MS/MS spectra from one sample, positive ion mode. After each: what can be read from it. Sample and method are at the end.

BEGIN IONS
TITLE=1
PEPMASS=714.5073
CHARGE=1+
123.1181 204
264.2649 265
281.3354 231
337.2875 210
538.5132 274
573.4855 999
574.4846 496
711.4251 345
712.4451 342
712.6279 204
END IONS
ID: Lipid: PE 34:3 (C39H72NO8P, [M+H]+). tR 685 s.
Annotated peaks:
- 574.4846 C36H64NO4+
- 337.2875 C18H42O3P+

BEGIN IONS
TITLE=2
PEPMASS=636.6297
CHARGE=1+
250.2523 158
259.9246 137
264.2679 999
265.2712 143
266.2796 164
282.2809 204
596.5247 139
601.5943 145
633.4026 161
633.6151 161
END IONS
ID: ceramide; Cer 18:1;O2/23:0; C41H81NO3; [M+H]+. tR 705 s.
Annotated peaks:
- 601.5943 C41H77O2+ loss of H2O + NH3
- 282.2809 C18H36NO+
- 264.2679 C18H34N+
- 250.2523 C17H32N+

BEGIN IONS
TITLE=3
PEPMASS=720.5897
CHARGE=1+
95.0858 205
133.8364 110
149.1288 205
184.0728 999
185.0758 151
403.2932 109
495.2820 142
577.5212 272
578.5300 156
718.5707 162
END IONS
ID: Lipid: PC O-32:0 (C40H82NO7P, [M+H]+). tR 735 s.
Annotated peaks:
- 578.5300 C33H73NO4P+
- 577.5212 C37H69O4+
- 184.0728 C5H15NO4P+
- 95.0858 C7H11+

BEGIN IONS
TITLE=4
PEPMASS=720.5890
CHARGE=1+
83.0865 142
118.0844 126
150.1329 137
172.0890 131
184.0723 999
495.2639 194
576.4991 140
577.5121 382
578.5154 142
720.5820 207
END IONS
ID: [M+H]+ of PC O-32:0, C40H82NO7P (rule-based lipid annotation). tR 739 s.
Annotated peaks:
- 83.0865 C6H11+

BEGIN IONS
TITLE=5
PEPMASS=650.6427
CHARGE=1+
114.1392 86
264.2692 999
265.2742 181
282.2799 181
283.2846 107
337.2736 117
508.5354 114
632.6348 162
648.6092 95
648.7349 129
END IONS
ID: Lipid: Cer 18:1;O2/24:0 (C42H83NO3, [M+H]+). tR 756 s.
Annotated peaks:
- 632.6348 C42H82NO2+ loss of H2O
- 337.2736 C21H37O3+
- 282.2799 C18H36NO+
- 264.2692 C18H34N+

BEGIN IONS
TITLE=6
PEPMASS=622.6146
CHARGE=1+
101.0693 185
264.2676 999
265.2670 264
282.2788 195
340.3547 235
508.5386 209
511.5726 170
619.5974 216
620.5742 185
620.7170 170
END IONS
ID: Lipid: Cer 18:1;O2/22:0 (C40H79NO3, [M+H]+). tR 766 s.
Annotated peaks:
- 282.2788 C18H36NO+
- 264.2676 C18H34N+

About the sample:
Source given for the study: Homo sapiens
Mass spectrometer: maXis
Study design: Co-cultures of cystic fibrosis sputum samples with fermented food samples were grown in the WinCF system. Designs include fermented foods alone, sputum alone, sputum with food, and fermented foods at varying pH.
Material: fermented food
Food sample: FF5
Dataset: CF Sputum vs. Food
